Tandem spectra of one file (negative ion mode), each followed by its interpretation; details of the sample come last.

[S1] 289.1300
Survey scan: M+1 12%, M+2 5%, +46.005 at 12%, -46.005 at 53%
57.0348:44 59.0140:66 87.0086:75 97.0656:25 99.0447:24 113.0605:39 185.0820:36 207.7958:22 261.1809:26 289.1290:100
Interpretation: Tentative composition C13H21O7-. RT 639 s. Collision energy 28.
Annotated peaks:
289.1290 = C13H21O7- (precursor)
185.0820 = C9H13O4-
113.0605 = C6H9O2-
99.0447 = C5H7O2-
97.0656 = C6H9O-
87.0086 = C3H3O3-
59.0140 = C2H3O2-
57.0348 = C3H5O-

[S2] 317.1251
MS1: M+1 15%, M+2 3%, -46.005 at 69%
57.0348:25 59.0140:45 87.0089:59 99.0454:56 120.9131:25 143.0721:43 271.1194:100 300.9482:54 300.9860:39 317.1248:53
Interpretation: The ion is C14H21O8-. RT 637 s. Collision energy 28.
Annotated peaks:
317.1248 = C14H21O8- (precursor)
271.1194 = C13H19O6-
143.0721 = C7H11O3-
99.0454 = C5H7O2-
87.0089 = C3H3O3-
59.0140 = C2H3O2-
57.0348 = C3H5O-

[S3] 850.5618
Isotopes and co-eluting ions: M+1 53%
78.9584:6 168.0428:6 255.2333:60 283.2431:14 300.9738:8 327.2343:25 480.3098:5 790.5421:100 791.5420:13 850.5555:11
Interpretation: PC 16:0_22:6, C46H80NO8P, [M+HCOO]-; phosphatidylcholine by its class-specific fragments. Chain lengths come from the fragments; sn-positions and double-bond positions are open. RT 628 s. Collision energy 28.
Annotated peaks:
850.5555 = C47H81NO10P- (precursor)
790.5421 = C45H77NO8P-
480.3098 = C23H47NO7P-
327.2343 = C22H31O2-
283.2431 = C21H31-
255.2333 = C16H31O2-
168.0428 = C4H11NO4P-
78.9584 = O3P-

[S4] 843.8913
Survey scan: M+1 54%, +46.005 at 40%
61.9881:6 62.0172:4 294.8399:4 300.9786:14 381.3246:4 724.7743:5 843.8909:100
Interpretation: No annotation. RT 627 s. Collision energy 28.

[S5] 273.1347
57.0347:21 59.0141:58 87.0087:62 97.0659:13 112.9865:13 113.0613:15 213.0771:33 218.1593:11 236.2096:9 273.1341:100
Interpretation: The ion is C13H21O6-. RT 629 s. Collision energy 28.
Annotated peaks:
273.1341 = C13H21O6- (precursor)
213.0771 = C10H13O5-
113.0613 = C6H9O2-
97.0659 = C6H9O-
87.0087 = C3H3O3-
59.0141 = C2H3O2-
57.0347 = C3H5O-

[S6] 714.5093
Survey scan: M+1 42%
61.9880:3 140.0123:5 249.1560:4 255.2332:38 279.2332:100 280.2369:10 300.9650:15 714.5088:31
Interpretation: Lipid: PE 16:0_18:2 (C39H74NO8P, [M-H]-). RT 639 s. Collision energy 28.
Annotated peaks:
714.5088 = C39H73NO8P- (precursor)
279.2332 = C18H31O2-
255.2332 = C16H31O2-
140.0123 = C2H7NO4P-

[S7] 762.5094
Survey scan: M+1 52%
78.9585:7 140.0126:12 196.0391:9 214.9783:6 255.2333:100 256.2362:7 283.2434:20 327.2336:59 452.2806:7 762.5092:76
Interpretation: Fragments are those of a phosphatidylethanolamine. Mass fits PE 16:0_22:6, C43H74NO8P, as [M-H]-. Double-bond positions are not determined. RT 628 s. Collision energy 28.
Annotated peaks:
762.5092 = C43H73NO8P- (precursor)
327.2336 = C22H31O2-
283.2434 = C21H31-
255.2333 = C16H31O2-
196.0391 = C5H11NO5P-
140.0126 = C2H7NO4P-
78.9585 = O3P-

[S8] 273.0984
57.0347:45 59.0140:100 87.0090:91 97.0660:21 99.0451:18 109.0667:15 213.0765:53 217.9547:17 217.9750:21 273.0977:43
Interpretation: The ion is C12H17O7-. RT 626 s. Collision energy 28.
Annotated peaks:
273.0977 = C12H17O7- (precursor)
213.0765 = C10H13O5-
109.0667 = C7H9O-
99.0451 = C5H7O2-
97.0660 = C6H9O-
87.0090 = C3H3O3-
59.0140 = C2H3O2-
57.0347 = C3H5O-

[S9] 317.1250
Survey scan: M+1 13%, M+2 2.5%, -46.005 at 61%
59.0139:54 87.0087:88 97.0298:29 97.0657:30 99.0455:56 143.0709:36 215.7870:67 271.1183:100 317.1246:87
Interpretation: The ion is C14H21O8-. RT 628 s. Collision energy 28.
Annotated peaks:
317.1246 = C14H21O8- (precursor)
271.1183 = C13H19O6-
143.0709 = C7H11O3-
99.0455 = C5H7O2-
97.0657 = C6H9O-
97.0298 = C5H5O2-
87.0087 = C3H3O3-
59.0139 = C2H3O2-

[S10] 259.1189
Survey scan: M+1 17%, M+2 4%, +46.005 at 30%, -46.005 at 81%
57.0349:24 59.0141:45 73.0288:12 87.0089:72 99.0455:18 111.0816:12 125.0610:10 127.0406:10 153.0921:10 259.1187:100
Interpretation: The ion is C12H19O6-. RT 627 s. Collision energy 28.
Annotated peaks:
259.1187 = C12H19O6- (precursor)
153.0921 = C9H13O2-
127.0406 = C6H7O3-
125.0610 = C7H9O2-
111.0816 = C7H11O-
99.0455 = C5H7O2-
87.0089 = C3H3O3-
73.0288 = C3H5O2-
59.0141 = C2H3O2-
57.0349 = C3H5O-

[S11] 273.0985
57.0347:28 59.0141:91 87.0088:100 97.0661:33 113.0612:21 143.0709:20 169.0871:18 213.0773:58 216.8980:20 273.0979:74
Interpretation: The ion is C12H17O7-. RT 635 s. Collision energy 28.
Annotated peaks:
273.0979 = C12H17O7- (precursor)
213.0773 = C10H13O5-
169.0871 = C9H13O3-
143.0709 = C7H11O3-
113.0612 = C6H9O2-
97.0661 = C6H9O-
87.0088 = C3H3O3-
59.0141 = C2H3O2-
57.0347 = C3H5O-

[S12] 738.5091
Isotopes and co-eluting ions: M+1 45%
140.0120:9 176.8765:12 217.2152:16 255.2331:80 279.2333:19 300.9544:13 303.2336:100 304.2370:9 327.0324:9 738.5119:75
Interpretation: PE 16:0_20:4, C41H74NO8P, [M-H]-; phosphatidylethanolamine by its class-specific fragments. Chain lengths come from the fragments; sn-positions and double-bond positions are open. RT 628 s. Collision energy 28.
Annotated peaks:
738.5119 = C41H73NO8P- (precursor)
303.2336 = C20H31O2-
279.2333 = C18H31O2-
255.2331 = C16H31O2-
140.0120 = C2H7NO4P-

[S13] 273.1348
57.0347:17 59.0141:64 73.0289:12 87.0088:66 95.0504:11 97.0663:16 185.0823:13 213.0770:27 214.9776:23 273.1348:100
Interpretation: The ion is C13H21O6-. RT 637 s. Collision energy 28.
Annotated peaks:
273.1348 = C13H21O6- (precursor)
213.0770 = C10H13O5-
185.0823 = C9H13O4-
97.0663 = C6H9O-
95.0504 = C6H7O-
87.0088 = C3H3O3-
73.0289 = C3H5O2-
59.0141 = C2H3O2-
57.0347 = C3H5O-

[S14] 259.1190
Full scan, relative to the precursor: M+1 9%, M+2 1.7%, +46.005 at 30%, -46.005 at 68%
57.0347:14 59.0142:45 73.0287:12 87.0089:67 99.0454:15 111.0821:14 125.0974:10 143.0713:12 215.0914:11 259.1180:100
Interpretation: The ion is C12H19O6-. RT 635 s. Collision energy 28.
Annotated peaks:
259.1180 = C12H19O6- (precursor)
143.0713 = C7H11O3-
125.0974 = C8H13O-
111.0821 = C7H11O-
99.0454 = C5H7O2-
87.0089 = C3H3O3-
73.0287 = C3H5O2-
59.0142 = C2H3O2-
57.0347 = C3H5O-

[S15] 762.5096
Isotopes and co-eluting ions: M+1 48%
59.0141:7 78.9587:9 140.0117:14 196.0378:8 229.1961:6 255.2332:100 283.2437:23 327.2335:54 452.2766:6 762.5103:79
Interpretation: Fragments are those of a phosphatidylethanolamine. Mass fits PE 16:0_22:6, C43H74NO8P, as [M-H]-. Double-bond positions are not determined. RT 637 s. Collision energy 28.
Annotated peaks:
762.5103 = C43H73NO8P- (precursor)
327.2335 = C22H31O2-
283.2437 = C21H31-
255.2332 = C16H31O2-
229.1961 = C17H25-
196.0378 = C5H11NO5P-
140.0117 = C2H7NO4P-
78.9587 = O3P-
59.0141 = C2H3O2-

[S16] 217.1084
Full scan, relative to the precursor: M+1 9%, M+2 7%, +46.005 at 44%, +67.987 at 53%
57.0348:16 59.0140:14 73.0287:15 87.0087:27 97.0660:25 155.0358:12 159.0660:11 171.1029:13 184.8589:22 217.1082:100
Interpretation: The ion is C10H17O5-. RT 631 s. Collision energy 28.
Annotated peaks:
217.1082 = C10H17O5- (precursor)
171.1029 = C9H15O3-
159.0660 = C7H11O4-
155.0358 = C7H7O4-
97.0660 = C6H9O-
87.0087 = C3H3O3-
73.0287 = C3H5O2-
59.0140 = C2H3O2-
57.0348 = C3H5O-

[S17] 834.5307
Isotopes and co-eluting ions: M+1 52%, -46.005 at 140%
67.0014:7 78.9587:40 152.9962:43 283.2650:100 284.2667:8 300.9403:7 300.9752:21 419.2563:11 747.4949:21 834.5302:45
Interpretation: The ion is C46H77NO10P-. RT 631 s. Collision energy 28.
Annotated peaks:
834.5302 = C46H77NO10P- (precursor)
419.2563 = C21H40O6P-
300.9752 = C10H6O9P-
283.2650 = C18H35O2-
152.9962 = C3H6O5P-
78.9587 = O3P-

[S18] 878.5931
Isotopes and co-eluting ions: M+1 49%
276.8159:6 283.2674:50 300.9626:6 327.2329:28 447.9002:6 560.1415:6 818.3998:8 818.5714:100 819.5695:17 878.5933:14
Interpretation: Likely formula C48H84NO8P ([M+HCOO]-, ion C49H85NO10P-). RT 638 s. Collision energy 28.
Annotated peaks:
878.5933 = C49H85NO10P- (precursor)
818.5714 = C47H81NO8P-
327.2329 = C22H31O2-

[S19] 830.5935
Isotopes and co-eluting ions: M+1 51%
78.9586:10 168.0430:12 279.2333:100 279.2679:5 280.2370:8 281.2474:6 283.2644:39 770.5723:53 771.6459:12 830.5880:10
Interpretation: Head-group and chain ions give phosphatidylcholine: PC 18:0_18:2, C44H84NO8P, [M+HCOO]-. RT 632 s. Collision energy 28.
Annotated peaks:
830.5880 = C45H85NO10P- (precursor)
770.5723 = C43H81NO8P-
283.2644 = C18H35O2-
279.2333 = C18H31O2-
168.0430 = C4H11NO4P-
78.9586 = O3P-

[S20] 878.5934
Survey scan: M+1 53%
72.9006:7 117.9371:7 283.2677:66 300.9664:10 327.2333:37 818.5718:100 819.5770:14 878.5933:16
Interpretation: Likely formula C48H84NO8P ([M+HCOO]-, ion C49H85NO10P-). RT 630 s. Collision energy 28.
Annotated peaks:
878.5933 = C49H85NO10P- (precursor)
818.5718 = C47H81NO8P-
327.2333 = C22H31O2-

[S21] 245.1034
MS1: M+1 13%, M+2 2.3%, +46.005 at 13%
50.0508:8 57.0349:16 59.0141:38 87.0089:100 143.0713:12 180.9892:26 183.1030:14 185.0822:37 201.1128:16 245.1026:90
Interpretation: The ion is C11H17O6-. RT 638 s. Collision energy 28.
Annotated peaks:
245.1026 = C11H17O6- (precursor)
201.1128 = C10H17O4-
185.0822 = C9H13O4-
183.1030 = C10H15O3-
143.0713 = C7H11O3-
87.0089 = C3H3O3-
59.0141 = C2H3O2-
57.0349 = C3H5O-

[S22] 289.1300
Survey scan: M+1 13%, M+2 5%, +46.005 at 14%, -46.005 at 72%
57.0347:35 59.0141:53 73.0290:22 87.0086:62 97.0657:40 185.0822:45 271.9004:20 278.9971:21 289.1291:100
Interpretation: Tentative composition C13H21O7-. RT 630 s. Collision energy 28.
Annotated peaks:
289.1291 = C13H21O7- (precursor)
185.0822 = C9H13O4-
97.0657 = C6H9O-
87.0086 = C3H3O3-
73.0290 = C3H5O2-
59.0141 = C2H3O2-
57.0347 = C3H5O-

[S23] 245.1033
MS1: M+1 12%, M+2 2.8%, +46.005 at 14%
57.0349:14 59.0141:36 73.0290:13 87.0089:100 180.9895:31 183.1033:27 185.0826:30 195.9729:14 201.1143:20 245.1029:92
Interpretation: The ion is C11H17O6-. RT 629 s. Collision energy 28.
Annotated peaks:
245.1029 = C11H17O6- (precursor)
201.1143 = C10H17O4-
185.0826 = C9H13O4-
183.1033 = C10H15O3-
87.0089 = C3H3O3-
73.0290 = C3H5O2-
59.0141 = C2H3O2-
57.0349 = C3H5O-

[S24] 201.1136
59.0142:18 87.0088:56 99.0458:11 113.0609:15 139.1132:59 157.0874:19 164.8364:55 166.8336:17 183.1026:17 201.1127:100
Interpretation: The ion is C10H17O4-. RT 627 s. Collision energy 28.
Annotated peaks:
201.1127 = C10H17O4- (precursor)
183.1026 = C10H15O3-
157.0874 = C8H13O3-
139.1132 = C9H15O-
113.0609 = C6H9O2-
99.0458 = C5H7O2-
87.0088 = C3H3O3-
59.0142 = C2H3O2-

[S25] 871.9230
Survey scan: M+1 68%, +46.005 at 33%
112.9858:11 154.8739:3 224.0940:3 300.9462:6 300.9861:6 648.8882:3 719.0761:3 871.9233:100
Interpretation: No annotation. RT 630 s. Collision energy 28.

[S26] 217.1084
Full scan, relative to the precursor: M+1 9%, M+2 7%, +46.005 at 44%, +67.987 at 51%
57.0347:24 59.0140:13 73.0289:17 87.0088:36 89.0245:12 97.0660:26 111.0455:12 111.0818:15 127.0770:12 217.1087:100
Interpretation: The ion is C10H17O5-. RT 640 s. Collision energy 28.
Annotated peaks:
217.1087 = C10H17O5- (precursor)
127.0770 = C7H11O2-
111.0818 = C7H11O-
111.0455 = C6H7O2-
97.0660 = C6H9O-
89.0245 = C3H5O3-
87.0088 = C3H3O3-
73.0289 = C3H5O2-
59.0140 = C2H3O2-
57.0347 = C3H5O-

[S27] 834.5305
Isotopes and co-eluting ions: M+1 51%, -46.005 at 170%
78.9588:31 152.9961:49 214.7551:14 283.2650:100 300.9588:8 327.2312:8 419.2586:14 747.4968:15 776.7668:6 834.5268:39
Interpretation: Level 3: PS 18:0_22:6 | C46H78NO10P | [M-H]-. Chain lengths come from the fragments; sn-positions and double-bond positions are open. RT 639 s. Collision energy 28.
Annotated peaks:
834.5268 = C46H77NO10P- (precursor)
747.4968 = C43H72O8P-
327.2312 = C15H36O5P-
283.2650 = C18H35O2-
152.9961 = C3H6O5P-
78.9588 = O3P-

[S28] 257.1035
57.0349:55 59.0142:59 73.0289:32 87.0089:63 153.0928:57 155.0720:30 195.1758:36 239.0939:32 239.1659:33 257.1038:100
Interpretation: The ion is C12H17O6-. RT 634 s. Collision energy 28.
Annotated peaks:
257.1038 = C12H17O6- (precursor)
239.0939 = C12H15O5-
155.0720 = C8H11O3-
153.0928 = C9H13O2-
87.0089 = C3H3O3-
73.0289 = C3H5O2-
59.0142 = C2H3O2-
57.0349 = C3H5O-

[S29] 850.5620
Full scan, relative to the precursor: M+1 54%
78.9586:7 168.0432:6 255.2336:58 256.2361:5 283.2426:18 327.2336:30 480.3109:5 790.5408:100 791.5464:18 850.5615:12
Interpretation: Level 3: PC 16:0_22:6 | C46H80NO8P | [M+HCOO]-. RT 636 s. Collision energy 28.
Annotated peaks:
850.5615 = C47H81NO10P- (precursor)
790.5408 = C45H77NO8P-
327.2336 = C22H31O2-
283.2426 = C21H31-
255.2336 = C16H31O2-
168.0432 = C4H11NO4P-
78.9586 = O3P-

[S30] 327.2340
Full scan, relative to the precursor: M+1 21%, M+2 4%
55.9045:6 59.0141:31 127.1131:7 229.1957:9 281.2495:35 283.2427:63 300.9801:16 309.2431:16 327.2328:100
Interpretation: The ion is C22H31O2-. Possibly formed in the source. RT 632 s. Collision energy 28.
Annotated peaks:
327.2328 = C22H31O2- (precursor)
283.2427 = C21H31-
229.1957 = C17H25-
127.1131 = C8H15O-
59.0141 = C2H3O2-

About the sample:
Organism: Mus musculus
Mass spectrometer: Thermo Q Exactive HF hybrid Orbitrap
Preparation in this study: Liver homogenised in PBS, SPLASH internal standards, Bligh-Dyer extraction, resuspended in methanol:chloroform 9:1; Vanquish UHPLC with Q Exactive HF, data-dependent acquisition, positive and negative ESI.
Medium: standard chow diet
Material: liver
Project: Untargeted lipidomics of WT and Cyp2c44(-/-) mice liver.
